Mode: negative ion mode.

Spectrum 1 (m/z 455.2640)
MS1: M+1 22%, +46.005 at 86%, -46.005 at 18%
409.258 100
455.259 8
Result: Best ion formula, uncertain: C24H39O8-. Eluted at 235 s. Collision energy 30.
Annotated peaks: 409.258 C23H37O6-; 455.259 C24H39O8- (precursor)

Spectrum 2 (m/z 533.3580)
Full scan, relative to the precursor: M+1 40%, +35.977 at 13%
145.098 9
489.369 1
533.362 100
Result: Likely formula C30H50N2O6 ([M-H]-, ion C30H49N2O6-). Class: Steroids and steroid derivatives. Eluted at 235 s. Collision energy 30.
Annotated peaks: 145.098 C6H13N2O2-; 489.369 C29H49N2O4-; 533.362 C30H49N2O6- (precursor)
Candidates for C30H50N2O6 [M-H]-, with the chance of each: CC(CCC(=O)NC(CCCCN)C(=O)O)C1CCC2C3C(O)CC4CC(O)CCC4(C)C3CC(=O)C12C (in silico) 0.09; CC(CCC(=O)NC(CCCCN)C(=O)O)C1CCC2C3C(=O)C(O)C4CC(O)CCC4(C)C3CCC12C (in silico) 0.06; not listed 0.85

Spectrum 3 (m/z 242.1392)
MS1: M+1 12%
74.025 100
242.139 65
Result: Likely formula C12H21NO4 ([M-H]-, ion C12H20NO4-). Class: Carboxylic acids and derivatives. Eluted at 225 s. Collision energy 30.
Annotated peaks: 74.025 C2H4NO2-; 242.139 C12H20NO4- (precursor)

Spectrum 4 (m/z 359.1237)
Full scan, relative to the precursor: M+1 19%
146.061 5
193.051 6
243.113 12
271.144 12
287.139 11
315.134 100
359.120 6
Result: Likely formula C18H20N2O6 ([M-H]-, ion C18H19N2O6-). Eluted at 232 s. Collision energy 30.
Annotated peaks: 146.061 C9H8NO-; 193.051 C10H9O4-; 243.113 C14H15N2O2-; 271.144 C16H19N2O2-; 287.139 C16H19N2O3-; 315.134 C17H19N2O4-
Candidates for C18H20N2O6 [M-H]-, with the chance of each: CC1=C(CCC(=O)O)C(=Cc2[nH]c(C=O)c(C)c2CCC(=O)O)NC1=O (in silico) 0.12; not listed 0.88

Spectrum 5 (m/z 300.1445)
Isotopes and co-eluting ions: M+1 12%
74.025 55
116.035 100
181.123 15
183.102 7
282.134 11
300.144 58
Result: Likely formula C14H23NO6 ([M-H]-, ion C14H22NO6-). Eluted at 227 s. Collision energy 30.
Annotated peaks: 74.025 C2H4NO2-; 116.035 C4H6NO3-; 181.123 C11H17O2-; 183.102 C10H15O3-; 282.134 C14H20NO5-; 300.144 C14H22NO6- (precursor)

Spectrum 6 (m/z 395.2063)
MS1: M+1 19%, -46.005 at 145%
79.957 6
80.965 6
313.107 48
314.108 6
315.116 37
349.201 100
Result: Ion formula C21H31O7-; adduct and structure open. Eluted at 231 s. Collision energy 30.
Annotated peaks: 349.201 C20H29O5-

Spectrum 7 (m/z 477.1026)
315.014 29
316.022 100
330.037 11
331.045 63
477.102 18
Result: Ion formula C22H21O12-; adduct and structure open. Class: Flavonoids. Eluted at 228 s. Collision energy 30.
Annotated peaks: 316.022 C15H8O8-•; 330.037 C16H10O8-•; 331.045 C16H11O8-; 477.102 C22H21O12- (precursor)

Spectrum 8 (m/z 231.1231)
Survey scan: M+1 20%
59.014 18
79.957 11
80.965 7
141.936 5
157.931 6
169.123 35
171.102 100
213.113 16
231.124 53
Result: Ion formula C11H19O5-; adduct and structure open. Class: Hydroxy acids and derivatives. Eluted at 232 s. Collision energy 30.
Annotated peaks: 59.014 C2H3O2-; 169.123 C10H17O2-; 171.102 C9H15O3-; 213.113 C11H17O4-; 231.124 C11H19O5- (precursor)

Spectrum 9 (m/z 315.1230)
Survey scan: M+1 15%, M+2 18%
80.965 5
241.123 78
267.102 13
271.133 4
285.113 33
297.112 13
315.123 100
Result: Likely formula C18H20O5 ([M-H]-, ion C18H19O5-). Eluted at 233 s. Collision energy 30.
Annotated peaks: 241.123 C16H17O2-; 267.102 C17H15O3-; 271.133 C17H19O3-; 285.113 C17H17O4-; 297.112 C18H17O4-; 315.123 C18H19O5- (precursor)

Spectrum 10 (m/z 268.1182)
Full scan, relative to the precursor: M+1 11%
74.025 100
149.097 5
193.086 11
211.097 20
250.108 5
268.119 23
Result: Likely formula C13H19NO5 ([M-H]-, ion C13H18NO5-). Class: Carboxylic acids and derivatives. Eluted at 233 s. Collision energy 30.
Annotated peaks: 74.025 C2H4NO2-; 149.097 C10H13O-; 193.086 C11H13O3-; 211.097 C11H15O4-; 250.108 C13H16NO4-; 268.119 C13H18NO5- (precursor)

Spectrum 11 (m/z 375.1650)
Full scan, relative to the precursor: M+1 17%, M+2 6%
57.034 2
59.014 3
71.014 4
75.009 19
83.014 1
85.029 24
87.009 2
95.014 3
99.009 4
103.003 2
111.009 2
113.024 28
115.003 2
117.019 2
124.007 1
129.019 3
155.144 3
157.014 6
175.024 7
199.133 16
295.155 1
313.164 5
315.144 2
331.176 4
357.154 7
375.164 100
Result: Ion formula C17H27O9-; adduct and structure open. Eluted at 235 s. Collision energy 30.
Annotated peaks: 57.034 C3H5O-; 59.014 C2H3O2-; 71.014 C3H3O2-; 75.009 C2H3O3-; 83.014 C4H3O2-; 85.029 C4H5O2-; 87.009 C3H3O3-; 95.014 C5H3O2-; 99.009 C4H3O3-; 103.003 C3H3O4-; 111.009 C5H3O3-; 113.024 C5H5O3-; 115.003 C4H3O4-; 117.019 C4H5O4-; 129.019 C5H5O4-; 155.144 C10H19O-; 157.014 C6H5O5-; 175.024 C6H7O6-; 199.133 C11H19O3-; 295.155 C16H23O5-; 313.164 C16H25O6-; 315.144 C15H23O7-; 331.176 C16H27O7-; 357.154 C17H25O8-; 375.164 C17H27O9- (precursor)

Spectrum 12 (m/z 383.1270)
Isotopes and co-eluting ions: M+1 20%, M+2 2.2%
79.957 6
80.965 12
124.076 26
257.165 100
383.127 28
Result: C17H23N2O6S- fits the precursor and fragments; [M-H]- of C17H24N2O6S. Structure not assigned. Eluted at 227 s. Collision energy 30.
Annotated peaks: 80.965 HO3S-; 124.076 C7H10NO-; 257.165 C16H21N2O-; 383.127 C17H23N2O6S- (precursor)

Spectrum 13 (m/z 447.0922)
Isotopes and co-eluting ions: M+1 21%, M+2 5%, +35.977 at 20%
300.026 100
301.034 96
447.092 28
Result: Ion formula C21H19O11-; adduct and structure open. Class: Flavonoids. Eluted at 227 s. Collision energy 30.
Annotated peaks: 300.026 C15H8O7-•; 301.034 C15H9O7-; 447.092 C21H19O11- (precursor)

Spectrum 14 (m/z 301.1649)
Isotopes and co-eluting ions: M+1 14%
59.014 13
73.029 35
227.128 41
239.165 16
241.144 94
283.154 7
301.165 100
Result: Ion formula C15H25O6-; adduct and structure open. Eluted at 234 s. Collision energy 30.
Annotated peaks: 59.014 C2H3O2-; 73.029 C3H5O2-; 227.128 C12H19O4-; 239.165 C14H23O3-; 241.144 C13H21O4-; 283.154 C15H23O5-; 301.165 C15H25O6- (precursor)

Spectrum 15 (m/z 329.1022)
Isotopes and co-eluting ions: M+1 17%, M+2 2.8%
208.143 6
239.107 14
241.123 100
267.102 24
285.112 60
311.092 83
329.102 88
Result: Likely formula C18H18O6 ([M-H]-, ion C18H17O6-). Eluted at 234 s. Collision energy 30.
Annotated peaks: 239.107 C16H15O2-; 241.123 C16H17O2-; 267.102 C17H15O3-; 285.112 C17H17O4-; 311.092 C18H15O5-; 329.102 C18H17O6- (precursor)
Candidates for C18H18O6 [M-H]-, with the chance of each: O=C(O)CCc1ccc(O)c(-c2cc(CCC(=O)O)ccc2O)c1 0.45; CCc1cc(Cc2cc(C)c(O)c(C(=O)O)c2)cc(C(=O)O)c1O 0.06; O=C(O)CCc1ccc(O)c(-c2ccc(O)c(CCC(=O)O)c2)c1 (in silico) 0.03; not listed 0.46

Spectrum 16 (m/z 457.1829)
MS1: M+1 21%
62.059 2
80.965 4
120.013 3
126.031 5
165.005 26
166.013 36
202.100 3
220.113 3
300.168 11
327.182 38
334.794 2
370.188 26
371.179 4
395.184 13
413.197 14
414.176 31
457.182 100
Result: C21H25N6O6- fits the precursor and fragments; [M-H]- of C21H26N6O6. Structure not assigned. Eluted at 229 s. Collision energy 30.
Annotated peaks: 126.031 C4H4N3O2-; 220.113 C16H14N-; 327.182 C18H23N4O2-; 370.188 C19H24N5O3-; 414.176 C20H24N5O5-; 457.182 C21H25N6O6- (precursor)

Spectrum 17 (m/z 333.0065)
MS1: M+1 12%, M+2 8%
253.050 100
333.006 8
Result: Likely formula C15H10O7S ([M-H]-, ion C15H9O7S-). Eluted at 232 s. Collision energy 30.
Annotated peaks: 253.050 C15H9O4-; 333.006 C15H9O7S- (precursor)
Candidates for C15H10O7S [M-H]-, with the chance of each: Daidzein 4'-sulfate, O=c1c(-c2ccc(OS(=O)(=O)O)cc2)coc2cc(O)ccc12 0.10; [3-(4-hydroxyphenyl)-4-oxochromen-7-yl] hydrogen sulfate, O=c1c(-c2ccc(O)cc2)coc2cc(OS(=O)(=O)O)ccc12 0.03; not listed 0.87

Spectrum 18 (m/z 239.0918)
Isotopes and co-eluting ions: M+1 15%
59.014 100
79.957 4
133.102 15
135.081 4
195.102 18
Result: Likely formula C12H16O5 ([M-H]-, ion C12H15O5-). Eluted at 233 s. Collision energy 30.
Annotated peaks: 59.014 C2H3O2-; 133.102 C10H13-; 135.081 C9H11O-; 195.102 C11H15O3-
Candidates for C12H16O5 [M-H]-, with the chance of each: O=C(O)CC=CCC1C(=O)CCC1CC(=O)O (in silico) 0.12; 2-carboxyethyl-5-furanpentanoic acid, O=C(O)CCCCc1ccc(CCC(=O)O)o1 0.07; O=C(O)CC1CCC2OC3CC2(CCC3=O)O1 0.07; O=C(O)CC1CCC2OC3CC2(CC2OC23)O1 0.05; 3-methyl-5-carboxypropyl-2-furanpropanoic acid, Cc1cc(CCCC(=O)O)oc1CCC(=O)O 0.03; not listed 0.66

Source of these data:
Source: Mus musculus
MS platform: Thermo Orbitrap Exploris 120
Study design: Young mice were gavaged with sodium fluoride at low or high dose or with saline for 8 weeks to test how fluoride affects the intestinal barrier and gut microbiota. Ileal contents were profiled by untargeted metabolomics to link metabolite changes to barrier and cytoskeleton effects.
Sample metadata: extract: 80% methanol-water; material: ileal contents; time: 8 weeks; strain: C57BL/6J; dose: 12 mg/kg; treatment: sodium fluoride (gavage)
Data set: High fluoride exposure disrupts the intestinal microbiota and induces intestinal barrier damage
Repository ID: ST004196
